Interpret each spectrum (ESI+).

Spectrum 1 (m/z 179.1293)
68.0501;60 [C4H6N+]  72.9380;41  95.0611;199 [C5H7N2+ loss of C4H8N2]  97.0766;42 [C5H9N2+ loss of C4H6N2]  110.0716;61 [C5H8N3+ loss of C4H7N]  112.0873;51 [C5H10N3+ loss of C4H5N]  113.9641;117  131.9747;61  136.0874;91 [C7H10N3+ loss of C2H5N]  137.0825;999 [C6H9N4+ loss of C3H6]
138.0860;41  138.1024;92 [C7H12N3+ loss of C2H3N]  161.0822;50  162.1031;73 [C9H12N3+ loss of NH3]  179.1293;208 [precursor]
Call: Composition C9H15N4+; not identified further. Confidence 1.00. Retention time: 689 s.

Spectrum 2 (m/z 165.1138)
83.0611;141 [C4H7N2+ loss of C4H6N2]  107.0610;50 [C6H7N2+ loss of C2H6N2]  122.0716;57 [C6H8N3+ loss of C2H5N]  124.0874;999 [C6H10N3+ loss of C2H3N]  148.0872;103 [C8H10N3+ loss of NH3]  165.1138;323 [precursor]
Call: Composition C8H13N4+; not identified further. Confidence 1.00. Retention time: 679 s.

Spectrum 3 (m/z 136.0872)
54.0347;78 [C3H4N+ loss of C4H6N2]  68.0503;123 [C4H6N+ loss of C3H4N2]  69.0456;25 [C3H5N2+ loss of C4H5N]  83.0611;21 [C4H7N2+ loss of C3H3N]  84.0325;19  93.0454;170 [C5H5N2+ loss of C2H5N]  94.0533;107 [C5H6N2+•]  95.0611;313 [C5H7N2+ loss of C2H3N]  96.0562;58 [C4H6N3+ loss of C3H4]  96.0689;256
108.0567;18 [C5H6N3+ loss of C2H4]  108.0688;24  109.0766;355 [C6H9N2+ loss of HCN]  110.0722;50 [C5H8N3+ loss of C2H2]  119.0610;32 [C7H7N2+ loss of NH3]  121.0891;29  134.0716;162  136.0874;999 [precursor]
Call: Composition C7H10N3+; not identified further. Confidence 1.00. Retention time: 680 s.

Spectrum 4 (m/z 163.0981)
54.0347;460 [C3H4N+]  68.0504;31 [C4H6N+ loss of C4H5N3]  81.0455;327 [C4H5N2+ loss of C4H6N2]  95.0611;123 [C5H7N2+ loss of C3H4N2]  97.0767;176 [C5H9N2+ loss of C3H2N2]  110.0718;41 [C5H8N3+ loss of C3H3N]  113.9643;49  120.0561;32 [C6H6N3+ loss of C2H5N]  121.0639;58  121.0764;60 [C7H9N2+ loss of CH2N2]
122.0718;748 [C6H8N3+ loss of C2H3N]  122.0966;41  136.0872;422 [C7H10N3+ loss of HCN]  140.0822;74  146.0715;39 [C8H8N3+ loss of NH3]  163.0981;999 [precursor]
Call: Composition C8H11N4+; not identified further. Confidence 1.00. Retention time: 680 s.

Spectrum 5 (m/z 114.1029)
55.0551;69 [C4H7+ loss of CH5N3]  56.0504;105 [C3H6N+ loss of C2H6N2]  58.0660;98 [C3H8N+ loss of C2H4N2]  60.0453;34  68.0503;50 [C4H6N+ loss of CH6N2]  70.0660;611 [C4H8N+ loss of CH4N2]  71.0611;97 [C3H7N2+ loss of C2H5N]  71.0692;52  72.0816;297 [C4H10N+ loss of CH2N2]  73.0768;105 [C3H9N2+ loss of C2H3N]
74.0973;46 [C4H12N+ loss of CN2]  79.0548;35  80.0502;37  82.0656;33  96.0814;448  97.0767;376 [C5H9N2+ loss of NH3]  97.0846;70  114.1031;999 [precursor]
Call: Composition C5H12N3+; not identified further. Confidence 1.00. Retention time: 690 s.

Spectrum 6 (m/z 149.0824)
64.9282;162  65.0394;127 [C5H5+ loss of C2H4N4]  66.0346;108 [C4H4N+ loss of C3H5N3]  67.0299;448 [C3H3N2+ loss of C4H6N2]  68.0504;87 [C4H6N+ loss of C3H3N3]  80.0504;78 [C5H6N+ loss of C2H3N3]  81.0455;66 [C4H5N2+ loss of C3H4N2]  97.0777;64  107.0608;363 [C6H7N2+ loss of CH2N2]  108.0564;200 [C5H6N3+ loss of C2H3N]
108.0689;361 [C6H8N2+•]  109.0769;129 [C6H9N2+ loss of CN2]  121.0290;236  122.0718;463 [C6H8N3+ loss of HCN]  123.9650;217  124.9683;198  140.0818;103  149.0823;999 [precursor]
Call: Composition C7H9N4+; not identified further. Confidence 1.00. Retention time: 652 s.

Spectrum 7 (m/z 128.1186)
58.0660;60 [C3H8N+ loss of C3H6N2]  59.0613;41 [C2H7N2+ loss of C4H7N]  70.0659;244 [C4H8N+ loss of C2H6N2]  86.0605;42  111.0922;999 [C6H11N2+ loss of NH3]  128.1187;195 [precursor]
Call: Composition C6H14N3+; not identified further. Confidence 1.00. Retention time: 653 s.
Ranked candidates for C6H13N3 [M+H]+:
  (2-methyl-1,4,5,6-tetrahydropyrimidin-6-yl)methanamine, CC1=NCCC(CN)N1: 6%
  3-(3-aminopropylamino)propanenitrile, N#CCCNCCCN: 6%
  none of these: 88%

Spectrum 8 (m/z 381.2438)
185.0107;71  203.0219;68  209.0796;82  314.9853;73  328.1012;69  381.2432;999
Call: No annotation. Retention time: 620 s.

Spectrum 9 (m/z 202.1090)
53.0027;44  79.0301;68 [C4H3N2+]  93.0454;79 [C5H5N2+]  120.0561;180 [C6H6N3+ loss of C4H6N2]  121.0640;97  134.0718;88 [C7H8N3+ loss of C3H4N2]  161.0826;999 [C8H9N4+ loss of C2H3N]  174.9866;42  179.0932;148  202.1087;296 [precursor]
Call: Composition C10H12N5+; not identified further. Confidence 0.99. Retention time: 683 s.

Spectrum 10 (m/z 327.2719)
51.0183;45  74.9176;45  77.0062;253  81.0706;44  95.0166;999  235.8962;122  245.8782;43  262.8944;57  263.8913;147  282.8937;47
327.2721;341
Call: Unassigned. Retention time: 626 s.

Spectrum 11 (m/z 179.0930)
68.0503;82 [C4H6N+]  95.0610;272 [C5H7N2+ loss of C3H4N2O]  97.0768;62 [C5H9N2+ loss of C3H2N2O]  110.0720;62 [C5H8N3+ loss of C3H3NO]  111.0922;41 [C6H11N2+ loss of C2N2O]  113.9642;63  120.0560;57 [C6H6N3+ loss of C2H5NO]  131.9747;41  136.0877;92 [C7H10N3+ loss of HNCO]  137.0825;999 [C6H9N4+ loss of C2H2O]
138.0862;42  138.1024;105  139.0980;40  161.0826;47 [C8H9N4+ loss of H2O]  162.1030;56  179.0934;130 [precursor]
Call: Composition C8H11N4O+; not identified further. Confidence 0.96. Retention time: 682 s.

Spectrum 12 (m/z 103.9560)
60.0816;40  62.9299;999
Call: Unassigned. Retention time: 669 s.

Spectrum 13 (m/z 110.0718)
56.0503;15 [C3H6N+ loss of C2H2N2]  68.0503;76 [C4H6N+ loss of CH2N2]  69.0456;122 [C3H5N2+ loss of C2H3N]  70.0660;149 [C4H8N+ loss of CN2]  82.0659;15  83.0612;36 [C4H7N2+ loss of HCN]  84.0815;8  87.0048;31  88.0050;7  93.0454;27 [C5H5N2+ loss of NH3]
94.0658;18  96.0564;10 [C4H6N3+ loss of CH2]  96.0687;10  110.0719;999 [precursor]
Call: Composition C5H8N3+; not identified further. Confidence 1.00. Retention time: 711 s.

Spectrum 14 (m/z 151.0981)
68.0504;159 [C4H6N+ loss of C3H5N3]  69.0457;134 [C3H5N2+ loss of C4H6N2]  82.0662;79 [C5H8N+ loss of C2H3N3]  83.0613;99 [C4H7N2+ loss of C3H4N2]  84.0563;68 [C3H6N3+ loss of C4H5N]  95.0611;45 [C5H7N2+ loss of C2H4N2]  97.0767;62 [C5H9N2+ loss of C2H2N2]  107.0608;46 [C6H7N2+ loss of CH4N2]  109.0766;188 [C6H9N2+ loss of CH2N2]  110.0719;730 [C5H8N3+ loss of C2H3N]
111.0798;737  112.0830;44  122.0717;72 [C6H8N3+ loss of CH3N]  123.0919;45  124.0874;199 [C6H10N3+ loss of HCN]  134.0715;112 [C7H8N3+ loss of NH3]  135.0918;45  151.0980;999 [precursor]
Call: Composition C7H11N4+; not identified further. Confidence 0.99. Retention time: 683 s.

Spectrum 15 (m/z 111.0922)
68.0503;42 [C4H6N+ loss of C2H5N]  69.0456;51 [C3H5N2+ loss of C3H6]  70.0660;270 [C4H8N+ loss of C2H3N]  71.0612;64 [C3H7N2+ loss of C3H4]  83.0611;19 [C4H7N2+ loss of C2H4]  84.0816;13 [C5H10N+ loss of HCN]  85.0768;29 [C4H9N2+ loss of C2H2]  94.0658;27 [C6H8N+ loss of NH3]  95.0611;33 [C5H7N2+ loss of CH4]  96.0689;13
111.0922;999 [precursor]
Call: Composition C6H11N2+; not identified further. Confidence 1.00. Retention time: 712 s.

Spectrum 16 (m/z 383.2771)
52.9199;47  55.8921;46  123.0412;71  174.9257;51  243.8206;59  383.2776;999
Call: No confident match or formula. Retention time: 643 s.

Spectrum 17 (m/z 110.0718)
56.0503;13 [C3H6N+ loss of C2H2N2]  67.0551;14  68.0503;86 [C4H6N+ loss of CH2N2]  69.0456;144 [C3H5N2+ loss of C2H3N]  70.0660;120 [C4H8N+ loss of CN2]  81.0707;11  82.0658;14  83.0611;42 [C4H7N2+ loss of HCN]  84.0813;7  87.0047;16
91.0549;6  93.0453;28 [C5H5N2+ loss of NH3]  93.0705;9  94.0656;12  96.0562;7 [C4H6N3+ loss of CH2]  110.0719;999 [precursor]
Call: Composition C5H8N3+; not identified further. Confidence 1.00. Retention time: 647 s.

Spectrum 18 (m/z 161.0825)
54.0346;51 [C3H4N+]  67.0299;36 [C3H3N2+ loss of C5H6N2]  68.0503;138 [C4H6N+ loss of C4H3N3]  79.0300;137 [C4H3N2+ loss of C4H6N2]  80.0378;61  92.0503;38 [C6H6N+ loss of C2H3N3]  93.0454;324 [C5H5N2+ loss of C3H4N2]  95.0610;66 [C5H7N2+ loss of C3H2N2]  96.0450;68  107.0608;45 [C6H7N2+ loss of C2H2N2]
108.0565;36 [C5H6N3+ loss of C3H3N]  119.0608;76 [C7H7N2+ loss of CH2N2]  120.0561;887 [C6H6N3+ loss of C2H3N]  121.0643;527 [C6H7N3+•]  134.0719;162 [C7H8N3+ loss of HCN]  135.0674;37 [C6H7N4+ loss of C2H2]  138.0666;145  161.0826;999 [precursor]
Call: Composition C8H9N4+; not identified further. Confidence 1.00. Retention time: 699 s.

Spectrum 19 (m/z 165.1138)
83.0611;134 [C4H7N2+ loss of C4H6N2]  124.0874;999 [C6H10N3+ loss of C2H3N]  148.0871;81 [C8H10N3+ loss of NH3]  165.1138;190 [precursor]
Call: Composition C8H13N4+; not identified further. Confidence 1.00. Retention time: 648 s.

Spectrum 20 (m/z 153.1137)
59.0612;54 [C2H7N2+ loss of C5H6N2]  68.0502;120 [C4H6N+ loss of C3H7N3]  70.0659;223 [C4H8N+ loss of C3H5N3]  71.0612;65 [C3H7N2+ loss of C4H6N2]  83.0612;78 [C4H7N2+ loss of C3H6N2]  85.0770;181 [C4H9N2+ loss of C3H4N2]  95.0610;244 [C5H7N2+ loss of C2H6N2]  97.0766;49 [C5H9N2+ loss of C2H4N2]  109.0765;84 [C6H9N2+ loss of CH4N2]  110.0720;283 [C5H8N3+ loss of C2H5N]
111.0803;392  111.0920;269 [C6H11N2+ loss of CH2N2]  112.0877;663 [C5H10N3+ loss of C2H3N]  122.0714;50 [C6H8N3+ loss of CH5N]  124.0871;52 [C6H10N3+ loss of CH3N]  126.1033;76 [C6H12N3+ loss of HCN]  136.0875;313 [C7H10N3+ loss of NH3]  153.1137;999 [precursor]
Call: Composition C7H13N4+; not identified further. Confidence 1.00. Retention time: 651 s.

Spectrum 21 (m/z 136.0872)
54.0347;80 [C3H4N+ loss of C4H6N2]  55.0425;23  68.0504;123 [C4H6N+ loss of C3H4N2]  69.0455;20 [C3H5N2+ loss of C4H5N]  82.0657;23 [C5H8N+ loss of C2H2N2]  83.0611;24 [C4H7N2+ loss of C3H3N]  93.0454;149 [C5H5N2+ loss of C2H5N]  94.0535;94 [C5H6N2+•]  95.0612;304 [C5H7N2+ loss of C2H3N]  96.0562;38 [C4H6N3+ loss of C3H4]
96.0690;246  108.0687;27  109.0766;385 [C6H9N2+ loss of HCN]  110.0719;37 [C5H8N3+ loss of C2H2]  119.0610;27 [C7H7N2+ loss of NH3]  121.0891;22  134.0717;144  136.0874;999 [precursor]
Call: Composition C7H10N3+; not identified further. Confidence 1.00. Retention time: 710 s.

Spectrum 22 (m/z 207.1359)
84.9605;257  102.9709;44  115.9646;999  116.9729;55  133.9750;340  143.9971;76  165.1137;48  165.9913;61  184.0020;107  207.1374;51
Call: No confident match or formula. Retention time: 616 s.

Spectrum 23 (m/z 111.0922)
55.0551;11 [C4H7+ loss of C2H4N2]  56.0503;10 [C3H6N+ loss of C3H5N]  68.0503;59 [C4H6N+ loss of C2H5N]  69.0456;52 [C3H5N2+ loss of C3H6]  70.0660;244 [C4H8N+ loss of C2H3N]  71.0612;49 [C3H7N2+ loss of C3H4]  83.0609;21 [C4H7N2+ loss of C2H4]  84.0815;16 [C5H10N+ loss of HCN]  85.0768;29 [C4H9N2+ loss of C2H2]  93.0453;11
93.0704;14  94.0656;35 [C6H8N+ loss of NH3]  95.0611;29 [C5H7N2+ loss of CH4]  96.0563;15  111.0922;999 [precursor]
Call: Composition C6H11N2+; not identified further. Confidence 1.00. Retention time: 651 s.

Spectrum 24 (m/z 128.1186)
70.0660;205 [C4H8N+ loss of C2H6N2]  111.0922;999 [C6H11N2+ loss of NH3]  112.0955;58  128.1185;194 [precursor]
Call: Composition C6H14N3+; not identified further. Confidence 1.00. Retention time: 684 s.
Ranked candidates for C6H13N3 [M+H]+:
  (2-methyl-1,4,5,6-tetrahydropyrimidin-6-yl)methanamine, CC1=NCCC(CN)N1: 6%
  3-(3-aminopropylamino)propanenitrile, N#CCCNCCCN: 6%
  none of these: 88%

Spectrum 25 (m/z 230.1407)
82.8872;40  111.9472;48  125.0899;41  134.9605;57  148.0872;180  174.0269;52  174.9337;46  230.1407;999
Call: Unassigned. Retention time: 642 s.

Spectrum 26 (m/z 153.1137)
68.0502;74 [C4H6N+ loss of C3H7N3]  69.0453;48 [C3H5N2+ loss of C4H8N2]  70.0660;198 [C4H8N+ loss of C3H5N3]  71.0612;61 [C3H7N2+ loss of C4H6N2]  72.0816;59 [C4H10N+ loss of C3H3N3]  85.0767;192 [C4H9N2+ loss of C3H4N2]  95.0611;237 [C5H7N2+ loss of C2H6N2]  97.0766;51 [C5H9N2+ loss of C2H4N2]  109.0765;66 [C6H9N2+ loss of CH4N2]  110.0720;198 [C5H8N3+ loss of C2H5N]
111.0804;209  111.0922;267 [C6H11N2+ loss of CH2N2]  112.0876;656 [C5H10N3+ loss of C2H3N]  113.1079;53 [C6H13N2+ loss of CN2]  124.0874;44 [C6H10N3+ loss of CH3N]  136.0872;384 [C7H10N3+ loss of NH3]  137.1077;36  153.1138;999 [precursor]
Call: Composition C7H13N4+; not identified further. Confidence 1.00. Retention time: 682 s.

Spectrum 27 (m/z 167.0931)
109.0767;64 [C6H9N2+ loss of CH2N2O]  124.0874;157 [C6H10N3+ loss of HNCO]  125.0826;999 [C5H9N4+ loss of C2H2O]  150.1029;124  167.0928;116 [precursor]
Call: Ion C7H11N4O+, likely [M+H]+ of C7H10N4O; structure open. Confidence 0.95. Retention time: 709 s.
Ranked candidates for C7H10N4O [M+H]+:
  CC(=O)Nc1nc(C)nc(C)n1 (in silico): 6%
  CC(=O)Nc1nnc(C)c(C)n1 (in silico): 5%
  N-[6-(methylamino)pyrimidin-4-yl]acetamide, CNc1cc(NC(C)=O)ncn1: 4%
  none of these: 85%

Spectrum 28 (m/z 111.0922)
54.0346;12 [C3H4N+ loss of C3H7N]  68.0503;52 [C4H6N+ loss of C2H5N]  69.0456;56 [C3H5N2+ loss of C3H6]  70.0660;250 [C4H8N+ loss of C2H3N]  71.0612;62 [C3H7N2+ loss of C3H4]  83.0611;24 [C4H7N2+ loss of C2H4]  84.0815;19 [C5H10N+ loss of HCN]  85.0767;27 [C4H9N2+ loss of C2H2]  94.0658;28 [C6H8N+ loss of NH3]  95.0609;32 [C5H7N2+ loss of CH4]
96.0561;12  96.0687;11  111.0922;999 [precursor]
Call: Composition C6H11N2+; not identified further. Confidence 1.00. Retention time: 681 s.

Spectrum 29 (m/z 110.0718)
56.0503;17 [C3H6N+ loss of C2H2N2]  66.0347;6 [C4H4N+ loss of CH4N2]  67.0553;6  68.0503;94 [C4H6N+ loss of CH2N2]  69.0456;134 [C3H5N2+ loss of C2H3N]  70.0660;130 [C4H8N+ loss of CN2]  82.0534;6  82.0658;18  83.0611;43 [C4H7N2+ loss of HCN]  84.0814;10
87.0048;44  93.0453;20 [C5H5N2+ loss of NH3]  94.0658;21  96.0101;14  96.0562;11 [C4H6N3+ loss of CH2]  96.0687;14  110.0719;999 [precursor]
Call: Composition C5H8N3+; not identified further. Confidence 1.00. Retention time: 679 s.

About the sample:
Acquired on: Q Exactive
Method: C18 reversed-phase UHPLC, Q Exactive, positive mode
Run type: blank
Study: Lab Serum Samples - No Phree Kit 020520
Keywords: mouse, serum
